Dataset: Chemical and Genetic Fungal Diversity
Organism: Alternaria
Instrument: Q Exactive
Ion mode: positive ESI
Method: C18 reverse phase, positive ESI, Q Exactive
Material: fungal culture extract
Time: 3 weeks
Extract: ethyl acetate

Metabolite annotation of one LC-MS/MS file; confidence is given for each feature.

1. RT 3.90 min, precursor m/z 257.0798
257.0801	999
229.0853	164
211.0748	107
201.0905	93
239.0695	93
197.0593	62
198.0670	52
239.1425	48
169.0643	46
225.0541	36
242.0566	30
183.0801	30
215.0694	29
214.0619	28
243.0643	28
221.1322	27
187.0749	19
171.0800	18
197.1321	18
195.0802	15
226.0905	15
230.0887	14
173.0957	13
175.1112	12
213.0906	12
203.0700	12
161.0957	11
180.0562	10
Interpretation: Composition C15H13O4+; not identified further. (p = 1.00).
Peak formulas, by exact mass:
- 257.0801 C15H13O4+ precursor
- 243.0643 C14H11O4+ loss of CH2
- 242.0566 C14H10O4+•
- 239.0695 C15H11O3+ loss of H2O
- 229.0853 C14H13O3+ loss of CO
- 225.0541 C14H9O3+ loss of CH4O
- 215.0694 C13H11O3+ loss of C2H2O
- 214.0619 C13H10O3+•
- 213.0906 C14H13O2+ loss of CO2
- 211.0748 C14H11O2+ loss of CH2O2
- 203.0700 C12H11O3+ loss of C3H2O
- 201.0905 C13H13O2+ loss of C2O2
- 198.0670 C13H10O2+•
- 197.0593 C13H9O2+ loss of C2H4O2
- 195.0802 C14H11O+ loss of CH2O3
- 187.0749 C12H11O2+ loss of C3H2O2
- 183.0801 C13H11O+ loss of C2H2O3
- 173.0957 C12H13O+ loss of C3O3
- 171.0800 C12H11O+ loss of C3H2O3
- 169.0643 C12H9O+ loss of C3H4O3

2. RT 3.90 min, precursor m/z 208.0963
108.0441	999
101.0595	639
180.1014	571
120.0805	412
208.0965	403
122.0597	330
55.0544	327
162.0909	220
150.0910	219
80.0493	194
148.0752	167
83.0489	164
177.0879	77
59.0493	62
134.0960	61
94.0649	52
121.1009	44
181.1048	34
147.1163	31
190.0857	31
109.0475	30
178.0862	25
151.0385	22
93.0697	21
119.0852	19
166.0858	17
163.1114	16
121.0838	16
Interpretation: Composition C11H14NO3+; not identified further. (p = 0.99).
Chance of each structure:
- 5-[2-formyl-5-(hydroxymethyl)pyrrol-1-yl]pentanoic acid, O=Cc1ccc(CO)n1CCCCC(=O)O as [M+H-H2O]+ (in silico): 0.06
- CC(C)C1C(=O)OCc2ccc(C=O)n21 as [M+H]+: 0.06
- CC(CC(=O)O)Cn1c(C=O)ccc1CO as [M+H-H2O]+ (in silico): 0.03
- something else: 0.85
Peak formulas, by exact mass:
- 208.0965 C11H14NO3+ precursor
- 180.1014 C10H14NO2+ loss of CO
- 162.0909 C10H12NO+ loss of CH2O2
- 150.0910 C9H12NO+ loss of C2H2O2
- 148.0752 C9H10NO+ loss of C2H4O2
- 134.0960 C9H12N+ loss of C2H2O3
- 122.0597 C7H8NO+ loss of C4H6O2
- 120.0805 C8H10N+ loss of C3H4O3
- 108.0441 C6H6NO+
- 101.0595 C5H9O2+
- 94.0649 C6H8N+
- 83.0489 C5H7O+
- 80.0493 C5H6N+
- 59.0493 C3H7O+
- 55.0544 C4H7+

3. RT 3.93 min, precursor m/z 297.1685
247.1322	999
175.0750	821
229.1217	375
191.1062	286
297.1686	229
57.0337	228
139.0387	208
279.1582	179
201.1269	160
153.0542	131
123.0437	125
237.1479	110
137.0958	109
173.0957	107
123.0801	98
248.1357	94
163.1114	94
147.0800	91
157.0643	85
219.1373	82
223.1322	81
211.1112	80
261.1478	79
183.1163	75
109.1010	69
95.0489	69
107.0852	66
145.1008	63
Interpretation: Composition C16H25O5+; not identified further. (p = 0.98).
Peak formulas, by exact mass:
- 297.1686 C16H25O5+ precursor
- 279.1582 C16H23O4+ loss of H2O
- 261.1478 C16H21O3+ loss of 2 H2O
- 247.1322 C15H19O3+ loss of CH6O2
- 237.1479 C14H21O3+ loss of C2H4O2
- 229.1217 C15H17O2+ loss of CH8O3
- 223.1322 C13H19O3+ loss of C3H6O2
- 219.1373 C14H19O2+ loss of C2H6O3
- 211.1112 C15H15O+ loss of CH10O4
- 201.1269 C14H17O+ loss of C2H8O4
- 191.1062 C12H15O2+
- 183.1163 C14H15+
- 163.1114 C11H15O+
- 157.0643 C11H9O+
- 153.0542 C8H9O3+
- 147.0800 C10H11O+
- 145.1008 C11H13+
- 139.0387 C7H7O3+
- 137.0958 C9H13O+
- 123.0801 C8H11O+
- 123.0437 C7H7O2+
- 109.1010 C8H13+
- 107.0852 C8H11+
- 95.0489 C6H7O+
- 57.0337 C3H5O+

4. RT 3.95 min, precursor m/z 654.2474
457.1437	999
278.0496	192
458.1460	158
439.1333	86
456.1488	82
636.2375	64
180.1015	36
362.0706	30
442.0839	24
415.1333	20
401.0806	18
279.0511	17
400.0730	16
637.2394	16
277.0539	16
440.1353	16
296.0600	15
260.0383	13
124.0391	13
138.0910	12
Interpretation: C28H35F3N7O8+ fits the precursor and fragments; [M+H]+ of C28H34F3N7O8. Structure not assigned.
Peak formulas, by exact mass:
- 636.2375 C28H33F3N7O7+ loss of H2O
- 278.0496 C8H7F3N5O3+

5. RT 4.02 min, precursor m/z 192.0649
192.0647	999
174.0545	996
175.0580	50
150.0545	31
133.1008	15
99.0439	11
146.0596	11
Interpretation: Composition C10H10NO3+; not identified further. (p = 1.00).
Peak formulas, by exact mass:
- 192.0647 C10H10NO3+ precursor
- 174.0545 C10H8NO2+ loss of H2O

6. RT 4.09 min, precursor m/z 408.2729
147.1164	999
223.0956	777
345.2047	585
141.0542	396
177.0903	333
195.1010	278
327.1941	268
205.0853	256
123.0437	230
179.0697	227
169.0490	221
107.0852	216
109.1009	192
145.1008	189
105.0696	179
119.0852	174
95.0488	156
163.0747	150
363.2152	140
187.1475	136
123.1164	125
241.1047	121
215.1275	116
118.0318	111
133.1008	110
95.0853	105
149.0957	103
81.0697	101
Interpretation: Composition C23H38NO5+; not identified further. (p = 0.93).
Peak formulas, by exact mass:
- 363.2152 C21H31O5+ loss of C2H7N
- 345.2047 C21H29O4+ loss of C2H9NO
- 327.1941 C21H27O3+ loss of C2H11NO2
- 223.0956 C12H15O4+
- 215.1275 C11H19O4+
- 205.0853 C12H13O3+
- 195.1010 C11H15O3+
- 187.1475 C14H19+
- 179.0697 C10H11O3+
- 177.0903 C11H13O2+
- 169.0490 C8H9O4+
- 163.0747 C10H11O2+
- 149.0957 C10H13O+
- 147.1164 C11H15+
- 145.1008 C11H13+
- 141.0542 C7H9O3+
- 133.1008 C10H13+
- 123.1164 C9H15+
- 123.0437 C7H7O2+
- 119.0852 C9H11+
- 109.1009 C8H13+
- 107.0852 C8H11+
- 105.0696 C8H9+
- 95.0853 C7H11+
- 95.0488 C6H7O+
- 81.0697 C6H9+

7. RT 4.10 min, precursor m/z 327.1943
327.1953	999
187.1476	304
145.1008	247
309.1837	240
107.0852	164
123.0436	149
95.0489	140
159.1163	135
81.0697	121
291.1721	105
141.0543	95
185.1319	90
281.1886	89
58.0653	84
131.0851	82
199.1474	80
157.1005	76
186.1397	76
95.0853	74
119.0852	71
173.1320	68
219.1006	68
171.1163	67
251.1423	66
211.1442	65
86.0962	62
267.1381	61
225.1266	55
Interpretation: The ion is best explained as C21H27O3+. May be an in-source fragment of 6.
Peak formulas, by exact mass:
- 327.1953 C21H27O3+ precursor
- 309.1837 C21H25O2+ loss of H2O
- 281.1886 C20H25O+ loss of CH2O2
- 267.1381 C18H19O2+ loss of C3H8O
- 251.1423 C18H19O+ loss of C3H8O2
- 225.1266 C16H17O+
- 219.1006 C13H15O3+
- 199.1474 C15H19+
- 187.1476 C14H19+
- 186.1397 C14H18+•
- 185.1319 C14H17+
- 173.1320 C13H17+
- 171.1163 C13H15+
- 159.1163 C12H15+
- 157.1005 C12H13+
- 145.1008 C11H13+
- 141.0543 C7H9O3+
- 131.0851 C10H11+
- 123.0436 C7H7O2+
- 119.0852 C9H11+
- 107.0852 C8H11+
- 95.0853 C7H11+
- 95.0489 C6H7O+
- 81.0697 C6H9+

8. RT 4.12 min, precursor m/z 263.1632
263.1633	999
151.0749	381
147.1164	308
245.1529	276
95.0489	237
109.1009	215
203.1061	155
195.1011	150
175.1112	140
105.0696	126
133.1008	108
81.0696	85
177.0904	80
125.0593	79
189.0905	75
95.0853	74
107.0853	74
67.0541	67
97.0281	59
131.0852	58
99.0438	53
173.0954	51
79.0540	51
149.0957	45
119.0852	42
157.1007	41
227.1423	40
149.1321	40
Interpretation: Composition C16H23O3+; not identified further. (p = 1.00).
Peak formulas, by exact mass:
- 263.1633 C16H23O3+ precursor
- 245.1529 C16H21O2+ loss of H2O
- 227.1423 C16H19O+ loss of 2 H2O
- 203.1061 C13H15O2+ loss of C3H8O
- 195.1011 C11H15O3+ loss of C5H8
- 189.0905 C12H13O2+ loss of C4H10O
- 177.0904 C11H13O2+ loss of C5H10O
- 175.1112 C12H15O+ loss of C4H8O2
- 173.0954 C12H13O+ loss of C4H10O2
- 157.1007 C12H13+
- 151.0749 C9H11O2+
- 149.1321 C11H17+
- 149.0957 C10H13O+
- 147.1164 C11H15+
- 133.1008 C10H13+
- 131.0852 C10H11+
- 125.0593 C7H9O2+
- 119.0852 C9H11+
- 109.1009 C8H13+
- 107.0853 C8H11+
- 105.0696 C8H9+
- 99.0438 C5H7O2+
- 97.0281 C5H5O2+
- 95.0853 C7H11+
- 95.0489 C6H7O+
- 81.0696 C6H9+
- 79.0540 C6H7+
- 67.0541 C5H7+

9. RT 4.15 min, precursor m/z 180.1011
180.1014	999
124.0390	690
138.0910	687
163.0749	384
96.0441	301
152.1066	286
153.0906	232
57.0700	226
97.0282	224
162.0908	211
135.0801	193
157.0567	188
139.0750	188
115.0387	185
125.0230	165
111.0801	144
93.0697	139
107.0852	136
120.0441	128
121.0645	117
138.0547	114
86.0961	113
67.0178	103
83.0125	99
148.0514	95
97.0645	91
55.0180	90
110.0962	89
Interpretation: Ion formula probably C10H14NO2+. (p = 0.87).
Peak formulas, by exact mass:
- 180.1014 C10H14NO2+ precursor
- 163.0749 C10H11O2+ loss of NH3
- 162.0908 C10H12NO+ loss of H2O
- 153.0906 C9H13O2+ loss of HCN
- 152.1066 C9H14NO+ loss of CO
- 148.0514 C9H8O2+•
- 139.0750 C8H11O2+ loss of C2H3N
- 138.0910 C8H12NO+ loss of C2H2O
- 138.0547 C7H8NO2+ loss of C3H6
- 135.0801 C9H11O+ loss of CH3NO
- 124.0390 C6H6NO2+ loss of C4H8
- 121.0645 C8H9O+ loss of C2H5NO
- 120.0441 C7H6NO+ loss of C3H8O
- 111.0801 C7H11O+ loss of C3H3NO
- 110.0962 C7H12N+ loss of C3H2O2
- 107.0852 C8H11+ loss of C2H3NO2
- 97.0645 C6H9O+ loss of C4H5NO
- 97.0282 C5H5O2+ loss of C5H9N
- 96.0441 C5H6NO+ loss of C5H8O
- 93.0697 C7H9+ loss of C3H5NO2
- 83.0125 C4H3O2+ loss of C6H11N
- 67.0178 C4H3O+
- 57.0700 C4H9+
- 55.0180 C3H3O+

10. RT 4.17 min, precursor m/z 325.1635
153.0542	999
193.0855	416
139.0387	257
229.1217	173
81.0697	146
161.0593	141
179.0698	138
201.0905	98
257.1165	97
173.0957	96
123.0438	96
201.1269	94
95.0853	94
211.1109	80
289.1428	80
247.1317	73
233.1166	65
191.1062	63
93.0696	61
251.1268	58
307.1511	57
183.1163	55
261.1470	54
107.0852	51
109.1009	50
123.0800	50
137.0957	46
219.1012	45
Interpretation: C17H25O6+; most likely C17H24O6 as [M+H]+. No structure assigned. (p = 0.83).
Peak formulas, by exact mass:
- 289.1428 C17H21O4+ loss of 2 H2O
- 261.1470 C16H21O3+ loss of CH2O2 + H2O
- 257.1165 C16H17O3+ loss of CH8O3
- 251.1268 C14H19O4+ loss of C3H6O2
- 247.1317 C15H19O3+ loss of C2H6O3
- 233.1166 C14H17O3+ loss of C3H8O3
- 229.1217 C15H17O2+ loss of C2H8O4
- 219.1012 C13H15O3+
- 211.1109 C15H15O+
- 201.1269 C14H17O+
- 193.0855 C11H13O3+
- 191.1062 C12H15O2+
- 183.1163 C14H15+
- 179.0698 C10H11O3+
- 173.0957 C12H13O+
- 161.0593 C10H9O2+
- 153.0542 C8H9O3+
- 139.0387 C7H7O3+
- 137.0957 C9H13O+
- 123.0800 C8H11O+
- 123.0438 C7H7O2+
- 109.1009 C8H13+
- 107.0852 C8H11+
- 95.0853 C7H11+
- 93.0696 C7H9+
- 81.0697 C6H9+

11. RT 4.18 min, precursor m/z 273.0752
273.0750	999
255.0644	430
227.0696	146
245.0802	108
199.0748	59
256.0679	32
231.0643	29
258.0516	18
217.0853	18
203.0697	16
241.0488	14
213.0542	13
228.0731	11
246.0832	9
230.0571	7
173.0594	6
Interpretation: Composition C15H13O5+; not identified further. (p = 1.00).
Peak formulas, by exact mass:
- 273.0750 C15H13O5+ precursor
- 255.0644 C15H11O4+ loss of H2O
- 245.0802 C14H13O4+ loss of CO
- 231.0643 C13H11O4+ loss of C2H2O
- 227.0696 C14H11O3+ loss of CH2O2
- 217.0853 C13H13O3+ loss of C2O2
- 199.0748 C13H11O2+ loss of C2H2O3

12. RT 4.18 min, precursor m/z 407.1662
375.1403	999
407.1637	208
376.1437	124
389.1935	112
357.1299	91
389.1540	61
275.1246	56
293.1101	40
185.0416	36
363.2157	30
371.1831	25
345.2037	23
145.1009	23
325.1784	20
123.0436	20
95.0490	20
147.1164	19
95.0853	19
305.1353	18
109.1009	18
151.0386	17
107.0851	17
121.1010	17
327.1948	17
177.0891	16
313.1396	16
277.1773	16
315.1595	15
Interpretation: C19H28NaO8+; most likely C19H28O8 as [M+Na]+. No structure assigned. (p = 0.96).
Peak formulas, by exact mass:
- 407.1637 C19H28NaO8+ precursor
- 375.1403 C18H24NaO7+ loss of CH4O
- 275.1246 C14H20NaO4+

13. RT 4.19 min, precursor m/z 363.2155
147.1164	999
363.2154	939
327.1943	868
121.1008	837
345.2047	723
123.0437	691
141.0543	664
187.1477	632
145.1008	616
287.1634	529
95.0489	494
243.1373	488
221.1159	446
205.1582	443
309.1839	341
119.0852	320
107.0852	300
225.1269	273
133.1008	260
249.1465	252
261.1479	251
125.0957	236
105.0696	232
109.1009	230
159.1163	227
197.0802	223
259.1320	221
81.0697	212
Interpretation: Composition C21H31O5+; not identified further. (p = 1.00).
Peak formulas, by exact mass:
- 363.2154 C21H31O5+ precursor
- 345.2047 C21H29O4+ loss of H2O
- 327.1943 C21H27O3+ loss of 2 H2O
- 309.1839 C21H25O2+ loss of 3 H2O
- 287.1634 C18H23O3+ loss of C3H8O2
- 261.1479 C16H21O3+
- 259.1320 C16H19O3+
- 243.1373 C16H19O2+
- 221.1159 C13H17O3+
- 205.1582 C14H21O+
- 197.0802 C10H13O4+
- 187.1477 C14H19+
- 159.1163 C12H15+
- 147.1164 C11H15+
- 145.1008 C11H13+
- 141.0543 C7H9O3+
- 133.1008 C10H13+
- 125.0957 C8H13O+
- 123.0437 C7H7O2+
- 119.0852 C9H11+
- 109.1009 C8H13+
- 107.0852 C8H11+
- 105.0696 C8H9+
- 95.0489 C6H7O+
- 81.0697 C6H9+

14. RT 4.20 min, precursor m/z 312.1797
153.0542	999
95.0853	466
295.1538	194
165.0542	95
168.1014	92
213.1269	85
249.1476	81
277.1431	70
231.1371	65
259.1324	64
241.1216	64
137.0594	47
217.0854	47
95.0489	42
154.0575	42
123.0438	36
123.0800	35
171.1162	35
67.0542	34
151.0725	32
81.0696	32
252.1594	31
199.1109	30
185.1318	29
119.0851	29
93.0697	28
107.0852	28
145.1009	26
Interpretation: C16H26NO5+; most likely C16H22O5 as [M+NH4]+. No structure assigned. (p = 0.98).
Peak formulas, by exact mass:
- 295.1538 C16H23O5+ loss of NH3
- 277.1431 C16H21O4+ loss of H2O + NH3
- 259.1324 C16H19O3+ loss of 2 H2O + NH3
- 249.1476 C15H21O3+ loss of CH5NO2
- 241.1216 C16H17O2+ loss of H9NO3
- 231.1371 C15H19O2+ loss of CH7NO3
- 217.0854 C13H13O3+ loss of C3H13NO2
- 213.1269 C15H17O+ loss of CH9NO4
- 168.1014 C9H14NO2+
- 165.0542 C9H9O3+
- 153.0542 C8H9O3+
- 137.0594 C8H9O2+
- 95.0853 C7H11+
- 95.0489 C6H7O+

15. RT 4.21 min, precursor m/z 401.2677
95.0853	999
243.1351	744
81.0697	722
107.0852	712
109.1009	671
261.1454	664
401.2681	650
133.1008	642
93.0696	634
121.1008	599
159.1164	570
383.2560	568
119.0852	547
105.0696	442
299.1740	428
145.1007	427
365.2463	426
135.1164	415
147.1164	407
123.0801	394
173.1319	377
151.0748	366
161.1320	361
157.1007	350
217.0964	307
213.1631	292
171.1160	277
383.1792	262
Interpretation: Composition C25H37O4+; not identified further. (p = 1.00).
Peak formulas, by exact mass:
- 401.2681 C25H37O4+ precursor
- 383.2560 C25H35O3+ loss of H2O
- 365.2463 C25H33O2+ loss of 2 H2O
- 213.1631 C16H21+
- 173.1319 C13H17+
- 171.1160 C13H15+
- 161.1320 C12H17+
- 159.1164 C12H15+
- 157.1007 C12H13+
- 151.0748 C9H11O2+
- 147.1164 C11H15+
- 145.1007 C11H13+
- 135.1164 C10H15+
- 133.1008 C10H13+
- 123.0801 C8H11O+
- 119.0852 C9H11+
- 109.1009 C8H13+
- 107.0852 C8H11+
- 105.0696 C8H9+
- 95.0853 C7H11+
- 93.0696 C7H9+
- 81.0697 C6H9+

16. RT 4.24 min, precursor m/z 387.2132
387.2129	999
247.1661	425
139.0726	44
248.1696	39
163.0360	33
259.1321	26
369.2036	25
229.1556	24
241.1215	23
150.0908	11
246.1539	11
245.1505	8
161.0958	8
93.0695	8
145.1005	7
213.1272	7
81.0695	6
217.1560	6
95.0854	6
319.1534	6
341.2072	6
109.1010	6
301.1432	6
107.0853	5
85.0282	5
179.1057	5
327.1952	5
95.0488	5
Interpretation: C21H32NaO5+; most likely C21H32O5 as [M+Na]+. No structure assigned. (p = 0.94).
Chance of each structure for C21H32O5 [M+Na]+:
- Talarolutin B, CC1CC(=O)C2=C(O1)OC1(C)CCC3C(C)(C)C(O)CC(O)C3(C)C1C2: 0.21
- Tricycloalternarene 6a, CC(CCC(O)C(C)(C)O)C1=CCC2(C)OC3=C(CC12)C(=O)CCC3O: 0.11
- Tricycloalternarene E, CC(CO)CCCC(C)C1=CCC2(C)OC3=C(CC12O)C(=O)C(O)CC3: 0.11
- Tricycloalternarene 6b, CC(CCC(O)C(C)(C)O)C1=CCC2(C)OC3=C(CC12)C(=O)C(O)CC3: 0.08
- something else: 0.49
Peak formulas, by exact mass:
- 387.2129 C21H32NaO5+ precursor
- 369.2036 C21H30NaO4+ loss of H2O
- 259.1321 C16H19O3+
- 247.1661 C14H24NaO2+
- 229.1556 C14H22NaO+
- 163.0360 C7H8NaO3+
- 139.0726 C6H12NaO2+

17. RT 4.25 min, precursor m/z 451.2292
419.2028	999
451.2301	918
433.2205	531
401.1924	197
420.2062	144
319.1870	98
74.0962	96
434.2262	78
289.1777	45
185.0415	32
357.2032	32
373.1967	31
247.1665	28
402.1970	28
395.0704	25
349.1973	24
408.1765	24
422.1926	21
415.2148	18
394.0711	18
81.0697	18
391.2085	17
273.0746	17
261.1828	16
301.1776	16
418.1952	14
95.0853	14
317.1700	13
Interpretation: C22H36NaO8+; most likely C22H36O8 as [M+Na]+. No structure assigned. (p = 0.96).
Peak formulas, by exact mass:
- 451.2301 C22H36NaO8+ precursor
- 419.2028 C21H32NaO7+ loss of CH4O
- 319.1870 C17H28NaO4+

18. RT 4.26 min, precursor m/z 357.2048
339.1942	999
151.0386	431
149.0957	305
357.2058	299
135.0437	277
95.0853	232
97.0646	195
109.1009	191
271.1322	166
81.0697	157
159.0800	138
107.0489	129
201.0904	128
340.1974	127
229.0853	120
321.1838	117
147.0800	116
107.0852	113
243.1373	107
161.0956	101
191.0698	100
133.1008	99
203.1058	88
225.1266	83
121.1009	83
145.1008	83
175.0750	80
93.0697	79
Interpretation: Composition C22H29O4+; not identified further. (p = 1.00).
Peak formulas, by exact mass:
- 357.2058 C22H29O4+ precursor
- 339.1942 C22H27O3+ loss of H2O
- 321.1838 C22H25O2+ loss of 2 H2O
- 271.1322 C17H19O3+ loss of C5H10O
- 243.1373 C16H19O2+
- 229.0853 C14H13O3+
- 225.1266 C16H17O+
- 203.1058 C13H15O2+
- 201.0904 C13H13O2+
- 191.0698 C11H11O3+
- 175.0750 C11H11O2+
- 161.0956 C11H13O+
- 159.0800 C11H11O+
- 151.0386 C8H7O3+
- 149.0957 C10H13O+
- 147.0800 C10H11O+
- 145.1008 C11H13+
- 135.0437 C8H7O2+
- 133.1008 C10H13+
- 109.1009 C8H13+
- 107.0852 C8H11+
- 107.0489 C7H7O+
- 97.0646 C6H9O+
- 95.0853 C7H11+
- 93.0697 C7H9+
- 81.0697 C6H9+

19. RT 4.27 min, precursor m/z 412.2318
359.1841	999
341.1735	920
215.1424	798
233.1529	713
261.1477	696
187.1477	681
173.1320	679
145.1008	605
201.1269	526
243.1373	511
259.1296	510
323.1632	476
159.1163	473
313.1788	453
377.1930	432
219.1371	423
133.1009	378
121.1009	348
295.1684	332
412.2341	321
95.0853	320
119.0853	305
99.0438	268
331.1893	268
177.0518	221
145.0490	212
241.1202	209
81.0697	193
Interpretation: C21H34NO7+; most likely C21H30O7 as [M+NH4]+. No structure assigned. (p = 0.98).
Peak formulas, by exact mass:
- 412.2341 C21H34NO7+ precursor
- 359.1841 C21H27O5+ loss of 2 H2O + NH3
- 341.1735 C21H25O4+ loss of H9NO3
- 331.1893 C20H27O4+ loss of CH7NO3
- 323.1632 C21H23O3+ loss of H11NO4
- 313.1788 C20H25O3+ loss of CH9NO4
- 295.1684 C20H23O2+
- 261.1477 C16H21O3+
- 233.1529 C15H21O2+
- 219.1371 C14H19O2+
- 215.1424 C15H19O+
- 201.1269 C14H17O+
- 187.1477 C14H19+
- 173.1320 C13H17+
- 159.1163 C12H15+
- 145.1008 C11H13+
- 145.0490 C6H9O4+
- 133.1009 C10H13+
- 119.0853 C9H11+
- 99.0438 C5H7O2+
- 95.0853 C7H11+
- 81.0697 C6H9+

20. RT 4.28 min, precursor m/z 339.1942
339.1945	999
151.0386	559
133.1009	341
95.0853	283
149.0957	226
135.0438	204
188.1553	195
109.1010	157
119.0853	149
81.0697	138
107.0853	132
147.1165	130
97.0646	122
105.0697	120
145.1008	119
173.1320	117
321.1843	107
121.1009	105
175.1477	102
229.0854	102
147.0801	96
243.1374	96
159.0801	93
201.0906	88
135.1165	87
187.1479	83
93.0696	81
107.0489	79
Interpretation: Composition C22H27O3+; not identified further. (p = 1.00) May be an in-source fragment of 18.
Peak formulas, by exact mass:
- 339.1945 C22H27O3+ precursor
- 321.1843 C22H25O2+ loss of H2O
- 243.1374 C16H19O2+ loss of C6H8O
- 229.0854 C14H13O3+
- 201.0906 C13H13O2+
- 188.1553 C14H20+•
- 187.1479 C14H19+
- 175.1477 C13H19+
- 173.1320 C13H17+
- 159.0801 C11H11O+
- 151.0386 C8H7O3+
- 149.0957 C10H13O+
- 147.1165 C11H15+
- 147.0801 C10H11O+
- 145.1008 C11H13+
- 135.1165 C10H15+
- 135.0438 C8H7O2+
- 133.1009 C10H13+
- 119.0853 C9H11+
- 109.1010 C8H13+
- 107.0853 C8H11+
- 107.0489 C7H7O+
- 105.0697 C8H9+
- 97.0646 C6H9O+
- 95.0853 C7H11+
- 93.0696 C7H9+
- 81.0697 C6H9+

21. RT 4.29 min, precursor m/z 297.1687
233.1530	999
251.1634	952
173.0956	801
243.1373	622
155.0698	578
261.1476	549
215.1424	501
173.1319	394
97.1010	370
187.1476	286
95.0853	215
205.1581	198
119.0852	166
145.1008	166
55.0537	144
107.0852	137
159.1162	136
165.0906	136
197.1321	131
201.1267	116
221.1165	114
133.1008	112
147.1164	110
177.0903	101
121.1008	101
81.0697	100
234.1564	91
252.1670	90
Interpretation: Composition C16H25O5+; not identified further. (p = 0.99).
Peak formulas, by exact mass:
- 261.1476 C16H21O3+ loss of 2 H2O
- 251.1634 C15H23O3+ loss of CH2O2
- 243.1373 C16H19O2+ loss of 3 H2O
- 233.1530 C15H21O2+ loss of CH2O2 + H2O
- 221.1165 C13H17O3+ loss of C3H8O2
- 215.1424 C15H19O+ loss of CH6O4
- 205.1581 C14H21O+ loss of C2H4O4
- 201.1267 C14H17O+ loss of C2H8O4
- 197.1321 C15H17+
- 187.1476 C14H19+
- 177.0903 C11H13O2+
- 173.1319 C13H17+
- 165.0906 C10H13O2+
- 159.1162 C12H15+
- 155.0698 C8H11O3+
- 147.1164 C11H15+
- 145.1008 C11H13+
- 133.1008 C10H13+
- 119.0852 C9H11+
- 107.0852 C8H11+
- 97.1010 C7H13+
- 95.0853 C7H11+
- 81.0697 C6H9+
- 55.0537 C4H7+

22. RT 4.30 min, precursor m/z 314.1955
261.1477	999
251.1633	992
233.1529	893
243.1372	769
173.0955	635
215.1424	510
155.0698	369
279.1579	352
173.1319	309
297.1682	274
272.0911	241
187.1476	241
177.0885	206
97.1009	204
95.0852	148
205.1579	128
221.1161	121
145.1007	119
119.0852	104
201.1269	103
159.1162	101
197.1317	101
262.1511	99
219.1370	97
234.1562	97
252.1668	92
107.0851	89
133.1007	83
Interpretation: Composition C16H28NO5+; not identified further. (p = 1.00).
Peak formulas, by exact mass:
- 297.1682 C16H25O5+ loss of NH3
- 279.1579 C16H23O4+ loss of H2O + NH3
- 261.1477 C16H21O3+ loss of 2 H2O + NH3
- 251.1633 C15H23O3+ loss of CH5NO2
- 243.1372 C16H19O2+ loss of H9NO3
- 233.1529 C15H21O2+ loss of CH7NO3
- 221.1161 C13H17O3+ loss of C3H11NO2
- 219.1370 C14H19O2+ loss of C2H9NO3
- 215.1424 C15H19O+ loss of CH9NO4
- 205.1579 C14H21O+
- 201.1269 C14H17O+
- 197.1317 C15H17+
- 187.1476 C14H19+
- 173.1319 C13H17+
- 159.1162 C12H15+
- 155.0698 C8H11O3+
- 145.1007 C11H13+
- 133.1007 C10H13+
- 119.0852 C9H11+
- 107.0851 C8H11+
- 97.1009 C7H13+
- 95.0852 C7H11+
